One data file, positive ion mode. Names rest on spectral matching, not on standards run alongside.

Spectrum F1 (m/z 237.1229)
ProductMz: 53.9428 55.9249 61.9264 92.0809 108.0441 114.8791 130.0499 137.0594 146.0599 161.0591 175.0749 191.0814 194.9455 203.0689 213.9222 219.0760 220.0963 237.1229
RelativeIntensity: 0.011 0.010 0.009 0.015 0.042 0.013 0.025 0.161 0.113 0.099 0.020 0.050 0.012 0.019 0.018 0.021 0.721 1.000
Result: Peaks explained: 220.0963 C12H14NO3+, 146.0599 C9H8NO+, 137.0594 C8H9O2+. The ion is C12H17N2O3+. Estimated probability 0.98. Observed at 5.1 min.

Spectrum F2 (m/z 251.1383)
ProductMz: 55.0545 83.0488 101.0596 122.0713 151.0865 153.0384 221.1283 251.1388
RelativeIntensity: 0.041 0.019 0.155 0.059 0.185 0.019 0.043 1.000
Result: The ion is C13H19N2O3+. Another ion of the same compound would help confirm this. Estimated probability 0.96. Observed at 5.0 min.

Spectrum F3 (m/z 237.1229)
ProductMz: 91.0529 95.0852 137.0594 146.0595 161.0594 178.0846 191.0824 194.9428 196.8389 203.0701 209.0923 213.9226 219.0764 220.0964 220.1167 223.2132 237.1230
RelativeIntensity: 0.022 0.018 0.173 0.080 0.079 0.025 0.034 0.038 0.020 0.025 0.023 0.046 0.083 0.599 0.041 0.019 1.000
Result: Fragment formulas: 220.0964 C12H14NO3+, 161.0594 C10H9O2+, 146.0595 C9H8NO+, 137.0594 C8H9O2+. The ion is C12H17N2O3+. Estimated probability 0.98. Observed at 5.2 min.

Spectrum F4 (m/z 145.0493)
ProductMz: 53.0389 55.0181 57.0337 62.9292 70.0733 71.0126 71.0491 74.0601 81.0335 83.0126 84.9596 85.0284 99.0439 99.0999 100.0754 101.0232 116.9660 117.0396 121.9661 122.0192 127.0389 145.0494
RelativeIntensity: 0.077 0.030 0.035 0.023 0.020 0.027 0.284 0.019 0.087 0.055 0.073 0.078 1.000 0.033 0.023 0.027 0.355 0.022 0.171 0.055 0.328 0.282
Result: Fragment formulas: 127.0389 C6H7O3+, 99.0439 C5H7O2+. The ion is C6H9O4+. Estimated probability 1.00. Observed at 5.5 min.

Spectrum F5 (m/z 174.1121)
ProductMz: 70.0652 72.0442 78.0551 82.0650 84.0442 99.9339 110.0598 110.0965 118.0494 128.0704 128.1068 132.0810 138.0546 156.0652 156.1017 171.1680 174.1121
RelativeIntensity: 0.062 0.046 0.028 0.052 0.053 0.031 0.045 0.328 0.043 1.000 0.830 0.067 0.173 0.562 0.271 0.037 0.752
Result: Fragments: 156.1017 C8H14NO2+, 128.1068 C7H14NO+, 128.0704 C6H10NO2+, 110.0965 C7H12N+, 84.0442 C4H6NO+, 70.0652 C4H8N+. The ion is C8H16NO3+. Estimated probability 1.00. Observed at 5.1 min.

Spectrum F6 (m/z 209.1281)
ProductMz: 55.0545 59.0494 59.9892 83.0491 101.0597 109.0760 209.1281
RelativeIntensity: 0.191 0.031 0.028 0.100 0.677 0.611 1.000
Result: Peaks explained: 109.0760 C6H9N2+, 101.0597 C5H9O2+, 55.0545 C4H7+. The ion is C11H17N2O2+. Estimated probability 0.99. Observed at 5.2 min.

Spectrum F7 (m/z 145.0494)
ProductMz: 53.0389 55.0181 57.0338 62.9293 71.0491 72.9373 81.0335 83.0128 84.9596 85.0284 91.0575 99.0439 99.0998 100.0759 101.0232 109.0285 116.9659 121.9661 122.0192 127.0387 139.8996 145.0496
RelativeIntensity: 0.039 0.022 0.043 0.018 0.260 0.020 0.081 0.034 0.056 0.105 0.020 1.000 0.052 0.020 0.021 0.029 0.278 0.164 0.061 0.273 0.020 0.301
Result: Fragments: 127.0387 C6H7O3+, 99.0439 C5H7O2+, 71.0491 C4H7O+. The ion is C6H9O4+. Estimated probability 1.00. Observed at 5.4 min.

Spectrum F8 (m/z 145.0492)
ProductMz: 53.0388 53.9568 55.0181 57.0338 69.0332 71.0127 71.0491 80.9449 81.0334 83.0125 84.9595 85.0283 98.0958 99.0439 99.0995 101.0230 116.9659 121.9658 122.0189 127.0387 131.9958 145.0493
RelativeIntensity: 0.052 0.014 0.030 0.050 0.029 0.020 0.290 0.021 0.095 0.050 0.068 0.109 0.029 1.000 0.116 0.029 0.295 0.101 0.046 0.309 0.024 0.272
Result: Fragment formulas: 127.0387 C6H7O3+, 99.0439 C5H7O2+, 71.0491 C4H7O+. The ion is C6H9O4+. Estimated probability 1.00. Observed at 5.2 min.

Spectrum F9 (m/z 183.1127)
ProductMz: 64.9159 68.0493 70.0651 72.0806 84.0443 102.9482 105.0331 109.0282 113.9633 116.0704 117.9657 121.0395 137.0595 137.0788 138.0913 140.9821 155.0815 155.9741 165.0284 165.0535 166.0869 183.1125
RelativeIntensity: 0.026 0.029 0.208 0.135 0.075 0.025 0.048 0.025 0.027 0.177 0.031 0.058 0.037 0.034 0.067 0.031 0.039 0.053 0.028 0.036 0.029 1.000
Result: Assigned ions: 116.0704 C5H10NO2+, 72.0806 C4H10N+, 70.0651 C4H8N+. The ion is C9H15N2O2+. Estimated probability 0.95. Observed at 5.4 min.

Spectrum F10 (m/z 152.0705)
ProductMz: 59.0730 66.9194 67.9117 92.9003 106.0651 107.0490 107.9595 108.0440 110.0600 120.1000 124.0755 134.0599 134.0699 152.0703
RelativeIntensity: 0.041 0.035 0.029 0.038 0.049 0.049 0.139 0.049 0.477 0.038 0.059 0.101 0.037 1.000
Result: Peaks explained: 134.0599 C8H8NO+, 124.0755 C7H10NO+, 110.0600 C6H8NO+, 108.0440 C6H6NO+, 107.0490 C7H7O+, 106.0651 C7H8N+. The ion is C8H10NO2+. Estimated probability 1.00. Observed at 5.4 min.

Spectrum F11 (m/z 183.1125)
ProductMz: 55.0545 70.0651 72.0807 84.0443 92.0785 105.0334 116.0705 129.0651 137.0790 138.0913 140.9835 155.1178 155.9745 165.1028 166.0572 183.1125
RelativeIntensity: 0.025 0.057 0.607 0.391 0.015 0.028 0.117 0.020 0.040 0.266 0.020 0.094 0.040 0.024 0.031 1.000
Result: Fragments: 138.0913 C8H12NO+, 116.0705 C5H10NO2+, 84.0443 C4H6NO+, 72.0807 C4H10N+. The ion is C9H15N2O2+. Class: Carboxylic acids and derivatives. Estimated probability 0.99. Observed at 5.2 min.

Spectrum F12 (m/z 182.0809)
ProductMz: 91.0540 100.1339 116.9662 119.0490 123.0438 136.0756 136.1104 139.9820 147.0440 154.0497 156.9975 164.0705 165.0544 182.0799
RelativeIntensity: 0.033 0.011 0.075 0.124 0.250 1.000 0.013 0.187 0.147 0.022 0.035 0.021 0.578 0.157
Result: The precursor loses H3N (ammonia) to 165.0544, CH2O2 (formic acid (or H2O + CO)) to 136.0756. Diagnostic: 136.0756 tyrosine immonium. Putatively Tyrosine (C9H11NO3, [M+H]+): NC(Cc1ccc(O)cc1)C(=O)O. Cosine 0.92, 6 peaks. Observed at 5.1 min.

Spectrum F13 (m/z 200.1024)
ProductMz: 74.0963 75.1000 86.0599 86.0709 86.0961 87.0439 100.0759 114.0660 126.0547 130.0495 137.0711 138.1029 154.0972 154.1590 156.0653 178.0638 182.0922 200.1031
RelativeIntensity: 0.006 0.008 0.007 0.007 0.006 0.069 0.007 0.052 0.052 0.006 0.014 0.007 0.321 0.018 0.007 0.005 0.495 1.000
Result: Likely formula C8H13N3O3 ([M+H]+, ion C8H14N3O3+). Class: Carboxylic acids and derivatives. Estimated probability 0.97. Observed at 5.0 min.
Ranked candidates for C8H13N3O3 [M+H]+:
- 4-(2-imino-3-methyl-5-oxoimidazolidin-1-yl)butanoic acid, CN1CC(=O)N(CCCC(=O)O)C1=N (20%)
- CN1CC(=O)NC1=NCCCC(=O)O (in silico) (3%)
- something else (77%)

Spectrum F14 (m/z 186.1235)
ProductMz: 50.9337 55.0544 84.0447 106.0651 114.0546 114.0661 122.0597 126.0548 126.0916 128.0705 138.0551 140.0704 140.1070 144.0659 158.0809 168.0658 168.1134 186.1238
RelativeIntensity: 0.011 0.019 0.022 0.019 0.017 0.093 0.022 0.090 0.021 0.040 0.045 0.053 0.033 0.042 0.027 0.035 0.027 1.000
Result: Fragments: 140.0704 C7H10NO2+, 126.0548 C6H8NO2+, 114.0661 C4H8N3O+. The ion is C8H16N3O2+. Estimated probability 0.97. Observed at 5.6 min.

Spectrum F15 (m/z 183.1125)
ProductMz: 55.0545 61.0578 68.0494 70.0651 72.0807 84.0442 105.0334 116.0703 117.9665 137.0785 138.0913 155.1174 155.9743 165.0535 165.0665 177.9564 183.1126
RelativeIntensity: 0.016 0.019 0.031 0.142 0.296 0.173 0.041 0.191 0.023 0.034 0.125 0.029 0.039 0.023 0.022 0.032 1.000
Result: Main product ions: 138.0913 C8H12NO+, 116.0703 C5H10NO2+, 105.0334 C7H5O+, 84.0442 C4H6NO+, 72.0807 C4H10N+, 70.0651 C4H8N+. The ion is C9H15N2O2+. Class: Carboxylic acids and derivatives. Estimated probability 0.95. Observed at 5.3 min.

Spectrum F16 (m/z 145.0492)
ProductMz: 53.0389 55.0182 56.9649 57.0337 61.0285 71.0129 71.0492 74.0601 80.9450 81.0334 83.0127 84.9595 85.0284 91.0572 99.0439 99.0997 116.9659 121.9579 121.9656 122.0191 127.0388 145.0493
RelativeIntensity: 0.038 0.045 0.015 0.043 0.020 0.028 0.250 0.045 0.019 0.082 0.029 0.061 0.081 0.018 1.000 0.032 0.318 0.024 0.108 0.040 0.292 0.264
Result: Fragments: 127.0388 C6H7O3+, 99.0439 C5H7O2+. The ion is C6H9O4+. Estimated probability 1.00. Observed at 5.1 min.

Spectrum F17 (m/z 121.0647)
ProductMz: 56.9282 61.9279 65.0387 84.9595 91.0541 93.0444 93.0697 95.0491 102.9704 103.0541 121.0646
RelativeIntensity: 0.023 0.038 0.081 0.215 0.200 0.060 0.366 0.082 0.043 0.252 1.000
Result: Fragment formulas: 103.0541 C8H7+, 95.0491 C6H7O+, 93.0697 C7H9+, 91.0541 C7H7+, 65.0387 C5H5+. The ion is C8H9O+. Estimated probability 1.00. Observed at 5.4 min.

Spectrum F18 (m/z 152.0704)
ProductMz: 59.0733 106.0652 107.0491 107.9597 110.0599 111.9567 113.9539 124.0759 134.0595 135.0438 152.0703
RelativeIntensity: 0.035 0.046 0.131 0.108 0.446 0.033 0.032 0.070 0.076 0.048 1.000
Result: Fragments: 134.0595 C8H8NO+, 124.0759 C7H10NO+, 110.0599 C6H8NO+, 107.0491 C7H7O+. The ion is C8H10NO2+. Estimated probability 1.00. Observed at 5.3 min.

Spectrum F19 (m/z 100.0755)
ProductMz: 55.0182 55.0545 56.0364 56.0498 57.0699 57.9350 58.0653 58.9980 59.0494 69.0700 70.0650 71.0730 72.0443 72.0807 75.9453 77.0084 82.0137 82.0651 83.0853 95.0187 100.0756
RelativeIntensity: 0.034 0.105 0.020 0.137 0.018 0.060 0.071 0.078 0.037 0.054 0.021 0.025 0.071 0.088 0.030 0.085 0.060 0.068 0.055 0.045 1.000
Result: Peaks explained: 72.0807 C4H10N+, 56.0498 C3H6N+, 55.0545 C4H7+. The ion is C5H10NO+. Estimated probability 1.00. Observed at 5.4 min.

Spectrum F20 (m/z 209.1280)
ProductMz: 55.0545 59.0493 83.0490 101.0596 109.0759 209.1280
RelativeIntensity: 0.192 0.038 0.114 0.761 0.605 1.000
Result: The ion is C11H17N2O2+. Estimated probability 0.99. Observed at 5.4 min.
Ranked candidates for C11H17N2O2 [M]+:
- Cc1cc[n+](CCCCC(=O)O)c(N)c1 (in silico) (9%)
- Cc1ccc(N)[n+](CCCCC(=O)O)c1 (in silico) (5%)
- Cc1ccc[n+](CCCCC(=O)O)c1N (in silico) (4%)
- something else (82%)

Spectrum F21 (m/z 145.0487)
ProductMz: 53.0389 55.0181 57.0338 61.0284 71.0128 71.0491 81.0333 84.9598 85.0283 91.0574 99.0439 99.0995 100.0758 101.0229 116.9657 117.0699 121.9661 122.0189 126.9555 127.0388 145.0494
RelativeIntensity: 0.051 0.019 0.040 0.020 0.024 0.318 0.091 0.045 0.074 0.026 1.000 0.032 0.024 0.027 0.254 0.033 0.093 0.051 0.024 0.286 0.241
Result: Peaks explained: 127.0388 C6H7O3+, 99.0439 C5H7O2+, 71.0491 C4H7O+. The ion is C6H9O4+. Estimated probability 1.00. Observed at 5.0 min.

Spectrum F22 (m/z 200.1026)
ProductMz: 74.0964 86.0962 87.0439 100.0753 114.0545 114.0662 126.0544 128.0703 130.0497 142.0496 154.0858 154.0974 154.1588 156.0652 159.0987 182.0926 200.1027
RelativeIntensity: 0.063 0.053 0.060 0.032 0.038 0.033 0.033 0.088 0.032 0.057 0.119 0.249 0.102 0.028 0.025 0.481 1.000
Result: Peaks explained: 182.0926 C8H12N3O2+, 154.0974 C7H12N3O+, 128.0703 C6H10NO2+. Likely formula C8H13N3O3 ([M+H]+, ion C8H14N3O3+). Estimated probability 0.89. Observed at 5.2 min.
Ranked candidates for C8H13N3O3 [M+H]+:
- 4-(2-imino-3-methyl-5-oxoimidazolidin-1-yl)butanoic acid, CN1CC(=O)N(CCCC(=O)O)C1=N (18%)
- CN1CC(=O)NC1=NCCCC(=O)O (in silico) (3%)
- something else (79%)

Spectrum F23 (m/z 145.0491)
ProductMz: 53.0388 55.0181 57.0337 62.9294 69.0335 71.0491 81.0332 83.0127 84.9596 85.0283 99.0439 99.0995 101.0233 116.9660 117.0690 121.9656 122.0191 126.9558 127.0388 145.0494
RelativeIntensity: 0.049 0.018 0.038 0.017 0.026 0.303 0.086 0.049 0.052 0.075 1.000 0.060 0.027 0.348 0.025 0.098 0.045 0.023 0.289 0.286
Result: Assigned ions: 99.0439 C5H7O2+, 71.0491 C4H7O+. The ion is C6H9O4+. Estimated probability 1.00. Observed at 5.3 min.

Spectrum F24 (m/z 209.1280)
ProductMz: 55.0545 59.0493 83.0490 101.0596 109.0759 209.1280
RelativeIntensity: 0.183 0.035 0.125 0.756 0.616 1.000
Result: Assigned ions: 109.0759 C6H9N2+, 101.0596 C5H9O2+, 83.0490 C5H7O+, 59.0493 C3H7O+, 55.0545 C4H7+. The ion is C11H17N2O2+. Estimated probability 0.99. Observed at 5.5 min.
Ranked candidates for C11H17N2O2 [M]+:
- Cc1cc[n+](CCCCC(=O)O)c(N)c1 (in silico) (9%)
- Cc1ccc(N)[n+](CCCCC(=O)O)c1 (in silico) (5%)
- Cc1ccc[n+](CCCCC(=O)O)c1N (in silico) (4%)
- something else (82%)

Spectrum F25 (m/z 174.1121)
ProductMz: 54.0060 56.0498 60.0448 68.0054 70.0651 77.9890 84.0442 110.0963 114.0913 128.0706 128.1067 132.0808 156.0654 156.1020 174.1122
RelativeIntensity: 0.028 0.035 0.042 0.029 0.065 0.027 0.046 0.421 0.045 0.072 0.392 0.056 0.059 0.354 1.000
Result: The ion is C8H16NO3+. Estimated probability 1.00. Observed at 5.0 min.

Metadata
Organism: Homo sapiens
Preparation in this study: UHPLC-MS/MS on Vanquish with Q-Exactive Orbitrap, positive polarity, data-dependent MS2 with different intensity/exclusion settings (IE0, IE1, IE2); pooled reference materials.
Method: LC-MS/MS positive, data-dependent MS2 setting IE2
Treatment: vegan diet
Material: stool
Extract: wet
Project: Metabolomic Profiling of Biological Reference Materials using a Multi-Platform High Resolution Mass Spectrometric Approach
Tags: Metabolomics, Biofluid
Accession: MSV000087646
